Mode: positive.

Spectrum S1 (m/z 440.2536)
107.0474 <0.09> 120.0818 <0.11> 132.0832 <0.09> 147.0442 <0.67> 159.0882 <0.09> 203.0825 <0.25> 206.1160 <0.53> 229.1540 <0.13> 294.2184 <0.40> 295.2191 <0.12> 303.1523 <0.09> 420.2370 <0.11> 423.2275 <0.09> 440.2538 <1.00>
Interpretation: Ion C25H34N3O4+, likely [M+H]+ of C25H33N3O4; structure open. RT = 3.6 min.
Fragment ions: 107.0474 C5H5N3+•; 120.0818 C8H10N+; 147.0442 C9H7O2+; 203.0825 C11H11N2O2+; 229.1540 C11H21N2O3+; 294.2184 C16H28N3O2+; 423.2275 C25H31N2O4+ (loss of NH3); 440.2538 C25H34N3O4+ precursor
Structure candidates for C25H33N3O4 [M+H]+, most likely first: O=C(C=Cc1ccc(O)cc1)NCCCCNCCCNC(=O)CCc1ccc(O)cc1 (in silico) (0.20); O=C(C=Cc1ccc(O)cc1)NCCCNCCCCNC(=O)CCc1ccc(O)cc1 (in silico) (0.03); none of these (0.77)

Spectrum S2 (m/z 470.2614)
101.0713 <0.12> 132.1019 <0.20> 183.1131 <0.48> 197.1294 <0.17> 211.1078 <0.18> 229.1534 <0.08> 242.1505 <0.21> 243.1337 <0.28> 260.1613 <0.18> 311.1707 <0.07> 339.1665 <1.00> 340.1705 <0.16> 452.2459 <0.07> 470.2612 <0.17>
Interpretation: Ion C21H36N5O7+, likely [M+H]+ of C21H35N5O7; structure open. Class: Polypeptides. RT = 3.7 min.
Fragment ions: 101.0713 C4H9N2O+; 132.1019 C6H14NO2+; 183.1131 C9H15N2O2+; 197.1294 C10H17N2O2+; 211.1078 C10H15N2O3+; 242.1505 C11H20N3O3+; 243.1337 C11H19N2O4+; 260.1613 C11H22N3O4+; 311.1707 C14H23N4O4+; 339.1665 C15H23N4O5+; 470.2612 C21H36N5O7+ precursor
Structure candidates for C21H35N5O7 [M+H]+, most likely first: CC(C)CC(NC(=O)C(CCC(N)=O)NC(=O)C(NC(=O)C1CCC(=O)N1)C(C)C)C(=O)O (in silico) (0.12); CCC(C)C(NC(=O)C(CCC(N)=O)NC(=O)C(NC(=O)C1CCC(=O)N1)C(C)C)C(=O)O (in silico) (0.07); none of these (0.81)

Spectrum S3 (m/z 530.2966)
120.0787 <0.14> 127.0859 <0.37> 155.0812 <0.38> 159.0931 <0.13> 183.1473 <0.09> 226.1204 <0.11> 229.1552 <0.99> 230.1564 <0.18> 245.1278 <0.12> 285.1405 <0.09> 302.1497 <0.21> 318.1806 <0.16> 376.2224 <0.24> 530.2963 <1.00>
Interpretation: Ion C27H40N5O6+, likely [M+H]+ of C27H39N5O6; structure open. Class: Polypeptides. RT = 4.0 min.
Fragment ions: 127.0859 C6H11N2O+; 155.0812 C7H11N2O2+; 229.1552 C11H21N2O3+; 245.1278 C14H17N2O2+; 285.1405 C20H17N2+; 302.1497 C16H20N3O3+; 318.1806 C17H24N3O3+; 376.2224 C20H30N3O4+; 530.2963 C27H40N5O6+ precursor
Structure candidates for C27H39N5O6 [M+H]+, most likely first: CCC(C)C(NC(=O)C1CCCN1C(=O)C(Cc1ccccc1)NC(=O)C1CCCN1C(=O)CN)C(=O)O (0.45); CC(C)CC(NC(=O)C1CCCN1C(=O)C(Cc1ccccc1)NC(=O)C1CCCN1C(=O)CN)C(=O)O (0.14); none of these (0.41)

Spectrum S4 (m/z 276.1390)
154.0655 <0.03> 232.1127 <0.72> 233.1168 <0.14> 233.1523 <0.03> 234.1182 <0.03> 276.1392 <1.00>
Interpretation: Ion formula C19H18NO+; adduct and structure open. RT = 4.0 min.
Fragment ions: 154.0655 C11H8N+; 232.1127 C17H14N+ (loss of C2H4O); 276.1392 C19H18NO+ precursor
Structure candidates for C19H18NO [M]+, most likely first: OCC[n+]1ccc(-c2ccccc2)cc1-c1ccccc1 (in silico) (0.11); OCC[n+]1cc(-c2ccccc2)cc(-c2ccccc2)c1 (in silico) (0.03); none of these (0.86)

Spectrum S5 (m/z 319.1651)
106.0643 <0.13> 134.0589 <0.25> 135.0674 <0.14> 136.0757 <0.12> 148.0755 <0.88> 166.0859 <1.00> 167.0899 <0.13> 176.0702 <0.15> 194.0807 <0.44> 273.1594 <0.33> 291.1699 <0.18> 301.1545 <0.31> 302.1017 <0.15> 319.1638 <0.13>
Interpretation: Ion C17H23N2O4+, likely [M+H]+ of C17H22N2O4; structure open. RT = 4.1 min.
Fragment ions: 106.0643 C7H8N+; 135.0674 C8H9NO+•; 136.0757 C8H10NO+; 148.0755 C9H10NO+; 166.0859 C9H12NO2+; 176.0702 C10H10NO2+; 194.0807 C10H12NO3+; 273.1594 C16H21N2O2+ (loss of CH2O2); 291.1699 C16H23N2O3+ (loss of CO); 301.1545 C17H21N2O3+ (loss of H2O); 319.1638 C17H23N2O4+ precursor

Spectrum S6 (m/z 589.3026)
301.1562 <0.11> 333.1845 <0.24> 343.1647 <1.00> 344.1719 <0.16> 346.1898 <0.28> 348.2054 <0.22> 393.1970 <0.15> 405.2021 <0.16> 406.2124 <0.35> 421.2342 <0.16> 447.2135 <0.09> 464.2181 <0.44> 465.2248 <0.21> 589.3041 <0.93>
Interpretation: Ion C33H41N4O6+, likely [M+H]+ of C33H40N4O6; structure open. Class: Tetrapyrroles and derivatives. RT = 4.4 min.
Fragment ions: 301.1562 C17H21N2O3+; 333.1845 C23H25O2+; 343.1647 C19H23N2O4+; 344.1719 C19H24N2O4+•; 346.1898 C22H24N3O+; 348.2054 C22H26N3O+; 393.1970 C27H25N2O+; 405.2021 C21H29N2O6+; 406.2124 C24H28N3O3+; 421.2342 C22H33N2O6+; 464.2181 C26H30N3O5+; 465.2248 C28H33O6+; 589.3041 C33H41N4O6+ precursor
Structure candidates for C33H40N4O6 [M+H]+, most likely first: CC=C1C(=Cc2[nH]c(C=C3N=C(CC4NC(=O)C(CC)=C4C)C(C)=C3CCC(=O)O)c(CCC(=O)O)c2C)NC(=O)C1C (in silico) (0.12); none of these (0.88)

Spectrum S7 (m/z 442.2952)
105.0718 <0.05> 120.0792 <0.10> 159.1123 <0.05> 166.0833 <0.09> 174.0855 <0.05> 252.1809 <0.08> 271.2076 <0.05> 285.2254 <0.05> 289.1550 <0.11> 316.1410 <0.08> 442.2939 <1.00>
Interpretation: No confident match or formula. RT = 4.5 min

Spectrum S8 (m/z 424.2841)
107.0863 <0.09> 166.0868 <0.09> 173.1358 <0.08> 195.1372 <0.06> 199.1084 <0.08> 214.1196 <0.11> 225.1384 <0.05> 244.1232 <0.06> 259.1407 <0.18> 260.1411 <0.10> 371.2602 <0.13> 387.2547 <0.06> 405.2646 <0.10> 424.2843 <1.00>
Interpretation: No annotation. RT = 4.6 min

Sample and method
Organism: Homo sapiens
Instrument: maXis
Study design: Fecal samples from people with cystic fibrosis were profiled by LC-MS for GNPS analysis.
Clinical group: cystic fibrosis
Material: feces
Project: CF Fecal study
Keywords: cystic fibrosis, fecal
Accession: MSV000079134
